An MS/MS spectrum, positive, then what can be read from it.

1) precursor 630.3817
57.0700 = 8 [C4H9+]
62.0601 = 6 [C2H8NO+]
67.0542 = 15 [C5H7+]
71.0854 = 7 [C5H11+]
81.0697 = 17 [C6H9+]
83.0856 = 6 [C6H11+]
95.0856 = 15 [C7H11+]
100.1119 = 16 [C6H14N+]
109.1008 = 18 [C8H13+]
127.1119 = 6 [C8H15O+]
166.1222 = 5 [C10H16NO+]
194.1175 = 14 [C11H16NO2+]
197.0894 = 16 [C7H14N2NaO3+]
301.1877 = 22 [C16H26N2NaO2+]
306.2775 = 6
319.2247 = 25
324.1879 = 39
347.1937 = 17 [C17H28N2NaO4+]
356.2524 = 7
360.2253 = 24 [C18H31N3NaO3+]
373.2055 = 7 [C14H30N4NaO6+]
375.2477 = 7 [C18H35N2O6+]
446.2239 = 5 [C21H33N3NaO6+]
532.3076 = 8
558.3670 = 12
602.3882 = 38 [C30H53N5NaO6+ loss of CO]
603.3907 = 7
630.3817 = 999 [C31H53N5NaO7+ precursor]
-> Ion C31H53N5NaO7+, likely [M+Na]+ of C31H53N5O7; structure open. (p = 0.99). RT = 10.6 min.
Structure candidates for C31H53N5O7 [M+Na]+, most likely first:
  CCC(C)C1NC(=O)C2CCCN2C(=O)C(C(C)CC)OC(=O)CCNC(=O)C(C)N(C)C(=O)C(C(C)CC)N(C)C1=O, p=0.11
  CCC(C)C1N=C(O)C2CCCN2C(=O)C(CC(C)C)OC(=O)CCN=C(O)C(C)N(C)C(=O)C(C(C)CC)N(C)C1=O, p=0.09
  CCCC1OC(=O)CCNC(=O)C(C)N(C)C(=O)C(C(C)CC)N(C)C(=O)C(C(C)CC)NC(=O)C2C(C)CCN2C1=O (in silico), p=0.04
  none of these, p=0.76

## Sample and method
Source: Alternaria
Acquired on: Q Exactive
Extract: ethyl acetate
Time: 3 weeks
Material: fungal culture extract
Method: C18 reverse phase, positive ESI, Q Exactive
Title: Chemical and Genetic Fungal Diversity
